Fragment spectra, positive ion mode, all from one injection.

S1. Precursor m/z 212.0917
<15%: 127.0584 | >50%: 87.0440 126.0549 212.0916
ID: Ion formula C10H14NO4+; adduct and structure open. Eluted at 23 s.
Chance of each structure for C10H13NO4 [M+H]+: 0.27 4-(3-hydroxy-2-methyl-4-oxo-1-pyridinyl)butanoic acid, Cc1c(O)c(=O)ccn1CCCC(=O)O; 0.73 not listed
Annotated peaks: 87.0440 C4H7O2+; 126.0549 C6H8NO2+ loss of C4H6O2; 212.0916 C10H14NO4+ precursor

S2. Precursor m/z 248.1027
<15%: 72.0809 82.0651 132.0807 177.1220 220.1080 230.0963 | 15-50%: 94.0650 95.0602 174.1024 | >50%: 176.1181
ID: Ion formula C12H14N3O3+; adduct and structure open. Eluted at 23 s.
Annotated peaks: 72.0809 C4H10N+; 82.0651 C5H8N+; 94.0650 C6H8N+; 95.0602 C5H7N2+; 132.0807 C9H10N+; 174.1024 C10H12N3+ loss of C2H2O3; 176.1181 C10H14N3+ loss of C2O3; 220.1080 C11H14N3O2+ loss of CO

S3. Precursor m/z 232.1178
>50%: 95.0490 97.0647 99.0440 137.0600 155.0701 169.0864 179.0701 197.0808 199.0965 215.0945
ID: Ion formula C10H18NO5+; adduct and structure open. Eluted at 41 s.
Annotated peaks: 95.0490 C6H7O+; 97.0647 C6H9O+; 99.0440 C5H7O2+; 137.0600 C8H9O2+ loss of C2H9NO3; 155.0701 C8H11O3+ loss of C2H7NO2; 169.0864 C9H13O3+ loss of CH5NO2; 179.0701 C10H11O3+ loss of 2 H2O + NH3; 197.0808 C10H13O4+ loss of H2O + NH3

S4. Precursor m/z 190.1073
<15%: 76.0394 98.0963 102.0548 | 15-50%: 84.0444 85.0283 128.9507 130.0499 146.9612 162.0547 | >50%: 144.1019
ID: Ion formula C8H16NO4+; adduct and structure open. Eluted at 22 s.
Annotated peaks: 76.0394 C2H6NO2+; 84.0444 C4H6NO+; 85.0283 C4H5O2+; 98.0963 C6H12N+ loss of C2H4O4; 102.0548 C4H8NO2+ loss of C4H8O2; 130.0499 C5H8NO3+ loss of C3H8O; 144.1019 C7H14NO2+ loss of CH2O2

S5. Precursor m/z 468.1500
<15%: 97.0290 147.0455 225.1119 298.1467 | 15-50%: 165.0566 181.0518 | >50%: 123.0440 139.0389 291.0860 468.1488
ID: Ion formula C21H26NO11+; adduct and structure open. Eluted at 64 s.
Annotated peaks: 97.0290 C5H5O2+; 123.0440 C7H7O2+; 139.0389 C7H7O3+; 165.0566 C12H7N+•; 181.0518 C12H7NO+•; 225.1119 C12H17O4+; 291.0860 C15H15O6+; 468.1488 C21H26NO11+ precursor

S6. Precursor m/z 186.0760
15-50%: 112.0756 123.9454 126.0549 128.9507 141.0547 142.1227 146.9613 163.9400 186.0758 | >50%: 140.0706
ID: Ion formula C8H12NO4+; adduct and structure open. Eluted at 25 s.
Annotated peaks: 112.0756 C6H10NO+ loss of C2H2O3; 126.0549 C6H8NO2+ loss of C2H4O2; 140.0706 C7H10NO2+ loss of CH2O2; 141.0547 C7H9O3+ loss of CH3NO; 186.0758 C8H12NO4+ precursor

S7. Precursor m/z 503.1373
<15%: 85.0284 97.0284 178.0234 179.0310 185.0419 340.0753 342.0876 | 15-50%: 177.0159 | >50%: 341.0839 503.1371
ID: Likely formula C19H28O14 ([M+Na]+, ion C19H28NaO14+). Likely class: Organooxygen compounds. Eluted at 23 s.
Chance of each structure for C19H28O14 [M+Na]+: 0.11 COc1cc(O)cc(OC2OC(CO)C(O)C(O)C2O)c1OC1OC(CO)C(O)C(O)C1O (in silico); 0.04 COc1c(OC2OC(CO)C(O)C(O)C2O)ccc(OC2OC(CO)C(O)C(O)C2O)c1O (in silico); 0.04 COc1cc(OC2OC(CO)C(O)C(O)C2O)cc(O)c1OC1OC(CO)C(O)C(O)C1O (in silico); 0.81 not listed
Annotated peaks: 85.0284 C4H5O2+; 97.0284 C5H5O2+; 177.0159 C7H6NaO4+; 178.0234 C7H7NaO4+•; 179.0310 C7H8NaO4+; 185.0419 C6H10NaO5+; 340.0753 C13H17NaO9+•; 341.0839 C13H18NaO9+; 503.1371 C19H28NaO14+ precursor

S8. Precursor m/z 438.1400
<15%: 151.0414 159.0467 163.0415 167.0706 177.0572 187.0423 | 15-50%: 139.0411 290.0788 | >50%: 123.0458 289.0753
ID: Ion formula C20H24NO10+; adduct and structure open. Eluted at 70 s.
Annotated peaks: 167.0706 C9H11O3+; 289.0753 C18H11NO3+•

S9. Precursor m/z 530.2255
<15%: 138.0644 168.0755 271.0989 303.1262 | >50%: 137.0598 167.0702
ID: Likely formula C24H32O12 ([M+NH4]+, ion C24H36NO12+). Eluted at 44 s.
Annotated peaks: 137.0598 C8H9O2+; 167.0702 C9H11O3+; 303.1262 C10H23O10+

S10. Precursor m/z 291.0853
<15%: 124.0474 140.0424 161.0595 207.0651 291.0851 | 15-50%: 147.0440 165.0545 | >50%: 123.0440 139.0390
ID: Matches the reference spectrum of epicatechin. Formula C15H14O6, ion [M+H]+, structure Oc1cc(O)c2c(c1)OC(c1ccc(O)c(O)c1)C(O)C2. Alternative with the same formula: 3`,4,4`,5,7-Pentahydroxyflavan (Oc1cc(O)c2c(c1)OC(c1ccc(O)c(O)c1)CC2O). Eluted at 68 s.
Annotated peaks: 123.0440 C7H7O2+; 139.0390 C7H7O3+; 147.0440 C9H7O2+; 161.0595 C10H9O2+; 165.0545 C9H9O3+; 207.0651 C11H11O4+ loss of C4H4O2; 291.0851 C15H15O6+ precursor

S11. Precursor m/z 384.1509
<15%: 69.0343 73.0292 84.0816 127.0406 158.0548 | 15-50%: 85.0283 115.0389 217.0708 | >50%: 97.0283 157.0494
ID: Likely formula C14H22O11 ([M+NH4]+, ion C14H26NO11+). Eluted at 35 s.
Annotated peaks: 69.0343 C4H5O+; 73.0292 C3H5O2+; 85.0283 C4H5O2+; 97.0283 C5H5O2+; 115.0389 C5H7O3+; 157.0494 C7H9O4+; 217.0708 C9H13O6+

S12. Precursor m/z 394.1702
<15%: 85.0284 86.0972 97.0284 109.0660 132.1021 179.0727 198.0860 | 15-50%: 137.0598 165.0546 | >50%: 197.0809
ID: Likely formula C16H24O10 ([M+NH4]+, ion C16H28NO10+). Eluted at 23 s.
Chance of each structure for C16H24O10 [M+NH4]+: 0.06 Guaiacylglycerol 2-glucoside, COc1cc(C(O)C(CO)OC2OC(CO)C(O)C(O)C2O)ccc1O; 0.06 COc1cc(C(O)C(O)CO)ccc1OC1OC(CO)C(O)C(O)C1O; 0.88 not listed
Annotated peaks: 85.0284 C4H5O2+; 97.0284 C5H5O2+; 137.0598 C8H9O2+; 165.0546 C9H9O3+; 197.0809 C10H13O4+

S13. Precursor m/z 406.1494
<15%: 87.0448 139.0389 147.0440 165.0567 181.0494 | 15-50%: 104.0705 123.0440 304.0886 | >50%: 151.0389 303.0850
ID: Likely formula C20H23NO8 ([M+H]+, ion C20H24NO8+). Eluted at 65 s.
Chance of each structure for C20H23NO8 [M+H]+: 0.20 O=C(O)CCCNCc1c(O)cc(O)c2c1OC(c1ccc(O)c(O)c1)C(O)C2 (in silico); 0.80 not listed
Annotated peaks: 87.0448 C4H7O2+; 104.0705 C4H10NO2+; 123.0440 C7H7O2+; 139.0389 C7H7O3+; 147.0440 C9H7O2+; 151.0389 C8H7O3+; 181.0494 C9H9O4+; 303.0850 C16H15O6+

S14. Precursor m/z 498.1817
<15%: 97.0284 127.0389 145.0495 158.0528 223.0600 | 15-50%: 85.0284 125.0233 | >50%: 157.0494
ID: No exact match. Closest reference: Orcinol gentiobioside, Cc1cc(O)cc(OC2OC(COC3OC(CO)C(O)C(O)C3O)C(O)C(O)C2O)c1 ([M+NH4]+ 466.1919), shifted by +31.9898 (+O2). So [M+NH4]+ of C19H28O14. Likely change: two more oxygens. The scaffold is a hypothesis. Eluted at 23 s.
Annotated peaks: 85.0284 C4H5O2+; 97.0284 C5H5O2+; 127.0389 C6H7O3+; 145.0495 C6H9O4+; 157.0494 C7H9O4+; 223.0600 C11H11O5+

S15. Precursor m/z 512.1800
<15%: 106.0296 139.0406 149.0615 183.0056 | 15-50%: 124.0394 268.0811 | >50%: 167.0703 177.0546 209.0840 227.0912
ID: Likely formula C23H29NO12 ([M+H]+, ion C23H30NO12+). Eluted at 68 s.
Annotated peaks: 106.0296 C6H4NO+; 124.0394 C6H6NO2+; 167.0703 C9H11O3+; 177.0546 C10H9O3+; 209.0840 C14H11NO+•; 227.0912 C11H15O5+; 268.0811 C12H14NO6+

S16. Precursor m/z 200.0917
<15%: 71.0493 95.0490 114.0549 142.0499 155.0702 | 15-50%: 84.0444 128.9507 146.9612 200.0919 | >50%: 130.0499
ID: Ion formula C9H14NO4+; adduct and structure open. Eluted at 27 s.
Chance of each structure for C9H13NO4 [M+H]+: 0.24 5-oxo-1-(3-oxobutyl)pyrrolidine-2-carboxylic acid, CC(=O)CCN1C(=O)CCC1C(=O)O; 0.04 1-butanoyl-5-oxopyrrolidine-2-carboxylic acid, CCCC(=O)N1C(=O)CCC1C(=O)O; 0.03 O=C1CCC(C(=O)OCC=CCO)N1 (in silico); 0.69 not listed
Annotated peaks: 71.0493 C4H7O+; 84.0444 C4H6NO+; 95.0490 C6H7O+; 114.0549 C5H8NO2+ loss of C4H6O2; 130.0499 C5H8NO3+ loss of C4H6O; 142.0499 C6H8NO3+ loss of C3H6O; 155.0702 C8H11O3+ loss of CH3NO; 200.0919 C9H14NO4+ precursor

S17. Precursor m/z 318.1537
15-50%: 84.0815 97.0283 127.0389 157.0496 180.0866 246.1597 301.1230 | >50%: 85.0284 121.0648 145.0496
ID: Ion formula C14H24NO7+; adduct and structure open. Eluted at 33 s.
Annotated peaks: 85.0284 C4H5O2+; 97.0283 C5H5O2+; 121.0648 C8H9O+; 127.0389 C6H7O3+; 145.0496 C6H9O4+; 157.0496 C7H9O4+; 180.0866 C6H14NO5+

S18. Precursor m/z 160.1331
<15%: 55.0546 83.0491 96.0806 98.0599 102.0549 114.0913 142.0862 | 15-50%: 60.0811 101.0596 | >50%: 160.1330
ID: Ion formula C8H18NO2+; adduct and structure open. Eluted at 17 s.
Annotated peaks: 55.0546 C4H7+; 60.0811 C3H10N+; 83.0491 C5H7O+ loss of C3H11NO; 96.0806 C6H10N+ loss of C2H8O2; 98.0599 C5H8NO+ loss of C3H10O; 101.0596 C5H9O2+ loss of C3H9N; 102.0549 C4H8NO2+ loss of C4H10; 114.0913 C6H12NO+ loss of C2H6O; 160.1330 C8H18NO2+ precursor

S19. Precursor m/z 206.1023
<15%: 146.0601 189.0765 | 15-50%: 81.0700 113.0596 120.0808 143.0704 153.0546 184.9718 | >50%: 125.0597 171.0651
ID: Likely formula C8H12O5 ([M+NH4]+, ion C8H16NO5+). Eluted at 29 s.
Annotated peaks: 81.0700 C6H9+; 113.0596 C6H9O2+ loss of C2H7NO3; 125.0597 C7H9O2+ loss of CH7NO3; 143.0704 C7H11O3+ loss of CH5NO2; 153.0546 C8H9O3+ loss of 2 H2O + NH3; 171.0651 C8H11O4+ loss of H2O + NH3; 189.0765 C8H13O5+ loss of NH3

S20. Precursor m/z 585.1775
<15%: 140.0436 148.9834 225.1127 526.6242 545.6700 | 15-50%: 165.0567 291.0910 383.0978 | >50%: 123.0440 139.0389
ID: Likely formula C26H32O15 ([M+H]+, ion C26H33O15+). Eluted at 46 s.
Annotated peaks: 123.0440 C7H7O2+; 139.0389 C7H7O3+; 225.1127 C12H17O4+; 291.0910 C8H19O11+; 383.0978 C17H19O10+

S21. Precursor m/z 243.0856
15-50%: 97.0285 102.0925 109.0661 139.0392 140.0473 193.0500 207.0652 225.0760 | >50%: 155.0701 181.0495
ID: Likely formula C11H14O6 ([M+H]+, ion C11H15O6+). Eluted at 68 s.
Chance of each structure for C11H14O6 [M+H]+: 0.44 2,3-dihydroxy-1-(4-hydroxy-3,5-dimethoxyphenyl)propan-1-one, COc1cc(C(=O)C(O)CO)cc(OC)c1O; 0.04 methyl 2-hydroxy-2-(4-hydroxy-3,5-dimethoxyphenyl)acetate, COC(=O)C(O)c1cc(OC)c(O)c(OC)c1; 0.52 not listed
Annotated peaks: 97.0285 C5H5O2+; 139.0392 C7H7O3+; 140.0473 C7H8O3+•; 155.0701 C8H11O3+ loss of C3H4O3; 181.0495 C9H9O4+ loss of C2H6O2; 193.0500 C10H9O4+ loss of CH6O2; 207.0652 C11H11O4+ loss of 2 H2O; 225.0760 C11H13O5+ loss of H2O

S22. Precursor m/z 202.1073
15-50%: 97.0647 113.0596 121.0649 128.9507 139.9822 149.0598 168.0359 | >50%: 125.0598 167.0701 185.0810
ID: Likely formula C9H12O4 ([M+NH4]+, ion C9H16NO4+). Eluted at 56 s.
Annotated peaks: 97.0647 C6H9O+; 113.0596 C6H9O2+ loss of C3H7NO2; 121.0649 C8H9O+ loss of CH7NO3; 125.0598 C7H9O2+ loss of C2H7NO2; 149.0598 C9H9O2+ loss of 2 H2O + NH3; 167.0701 C9H11O3+ loss of H2O + NH3; 185.0810 C9H13O4+ loss of NH3

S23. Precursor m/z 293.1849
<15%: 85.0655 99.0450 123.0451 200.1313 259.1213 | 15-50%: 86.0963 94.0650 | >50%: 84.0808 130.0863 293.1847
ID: Ion formula C16H25N2O3+; adduct and structure open. Eluted at 34 s.
Annotated peaks: 84.0808 C5H10N+; 85.0655 C5H9O+; 86.0963 C5H12N+; 94.0650 C6H8N+; 99.0450 C5H7O2+; 123.0451 C7H7O2+; 130.0863 C6H12NO2+; 200.1313 C13H16N2+•; 293.1847 C16H25N2O3+ precursor

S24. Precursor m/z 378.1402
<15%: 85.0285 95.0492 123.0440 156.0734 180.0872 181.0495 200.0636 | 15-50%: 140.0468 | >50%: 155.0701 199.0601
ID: Glucosyringic acid, COc1cc(C(=O)O)cc(OC)c1OC1OC(CO)C(O)C(O)C1O or a close isomer (C15H20O10, [M+NH4]+). Likely class: Tannins. Eluted at 40 s.
Chance of each structure for C15H20O10 [M+NH4]+: 0.40 Glucosyringic acid, COc1cc(C(=O)O)cc(OC)c1OC1OC(CO)C(O)C(O)C1O; 0.12 Benzoic acid + 1O, 2MeO, O-Hex, COc1cc(C(=O)OC2OC(CO)C(O)C(O)C2O)cc(OC)c1O; 0.48 not listed
Annotated peaks: 85.0285 C4H5O2+; 95.0492 C6H7O+; 123.0440 C7H7O2+; 140.0468 C7H8O3+•; 155.0701 C8H11O3+; 180.0872 C6H14NO5+; 181.0495 C9H9O4+; 199.0601 C9H11O5+

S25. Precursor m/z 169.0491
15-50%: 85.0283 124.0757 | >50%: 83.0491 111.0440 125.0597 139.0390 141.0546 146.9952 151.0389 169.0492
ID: Level 4: C8H9O4+. Eluted at 27 s.
Annotated peaks: 83.0491 C5H7O+ loss of C3H2O3; 85.0283 C4H5O2+ loss of C4H4O2; 111.0440 C6H7O2+ loss of C2H2O2; 125.0597 C7H9O2+ loss of CO2; 139.0390 C7H7O3+ loss of CH2O; 141.0546 C7H9O3+ loss of CO; 151.0389 C8H7O3+ loss of H2O; 169.0492 C8H9O4+ precursor

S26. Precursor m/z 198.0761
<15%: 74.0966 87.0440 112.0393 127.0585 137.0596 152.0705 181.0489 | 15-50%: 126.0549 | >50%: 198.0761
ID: Ion formula C9H12NO4+; adduct and structure open. Eluted at 22 s.
Annotated peaks: 87.0440 C4H7O2+; 112.0393 C5H6NO2+ loss of C4H6O2; 126.0549 C6H8NO2+ loss of C3H4O2; 137.0596 C8H9O2+ loss of CH3NO2; 152.0705 C8H10NO2+ loss of CH2O2; 181.0489 C9H9O4+ loss of NH3; 198.0761 C9H12NO4+ precursor

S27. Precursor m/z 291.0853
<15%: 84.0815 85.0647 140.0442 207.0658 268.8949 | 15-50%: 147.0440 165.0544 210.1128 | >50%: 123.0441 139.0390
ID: C15H14O6, [M+H]+: epicatechin or an isomer (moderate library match). Oc1cc(O)c2c(c1)OC(c1ccc(O)c(O)c1)C(O)C2 Ambiguous: 3`,4,4`,5,7-Pentahydroxyflavan (Oc1cc(O)c2c(c1)OC(c1ccc(O)c(O)c1)CC2O) fits too. Eluted at 37 s.
Annotated peaks: 123.0441 C7H7O2+; 139.0390 C7H7O3+; 147.0440 C9H7O2+; 165.0544 C9H9O3+; 207.0658 C11H11O4+ loss of C4H4O2

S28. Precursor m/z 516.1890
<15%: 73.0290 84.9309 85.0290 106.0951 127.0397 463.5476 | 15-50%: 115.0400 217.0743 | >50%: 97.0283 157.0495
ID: Ion formula C19H34NO15+; adduct and structure open. Eluted at 47 s.
Annotated peaks: 73.0290 C3H5O2+; 85.0290 C4H5O2+; 97.0283 C5H5O2+; 115.0400 C5H7O3+; 127.0397 C6H7O3+; 157.0495 C7H9O4+; 217.0743 C12H11NO3+•

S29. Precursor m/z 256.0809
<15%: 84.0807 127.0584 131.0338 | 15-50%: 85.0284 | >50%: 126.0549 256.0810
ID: Ion formula C11H14NO6+; adduct and structure open. Eluted at 22 s.
Chance of each structure for C11H13NO6 [M+H]+: 0.36 Diroximel, COC(=O)C=CC(=O)OCCN1C(=O)CCC1=O; 0.20 2-(3-hydroxy-2-methyl-4-oxo-1-pyridinyl)pentanedioic acid, Cc1c(O)c(=O)ccn1C(CCC(=O)O)C(=O)O; 0.44 not listed
Annotated peaks: 84.0807 C5H10N+; 85.0284 C4H5O2+; 126.0549 C6H8NO2+; 131.0338 C5H7O4+; 256.0810 C11H14NO6+ precursor

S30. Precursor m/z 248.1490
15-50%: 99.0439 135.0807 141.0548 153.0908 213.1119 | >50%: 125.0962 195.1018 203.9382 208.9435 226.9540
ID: Likely formula C11H18O5 ([M+NH4]+, ion C11H22NO5+). Eluted at 68 s.
Annotated peaks: 99.0439 C5H7O2+; 153.0908 C9H13O2+ loss of C2H9NO3; 195.1018 C11H15O3+ loss of 2 H2O + NH3; 213.1119 C11H17O4+ loss of H2O + NH3

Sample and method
Source: Homo sapiens
Acquired on: Q Exactive
Study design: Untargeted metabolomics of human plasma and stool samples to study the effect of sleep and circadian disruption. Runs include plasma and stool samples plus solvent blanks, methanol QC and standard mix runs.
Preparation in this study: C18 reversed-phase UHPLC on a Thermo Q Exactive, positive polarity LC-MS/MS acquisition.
Method: C18 RP-UHPLC, positive mode, Q Exactive
Material: feces
Project: ONR HumanStudy
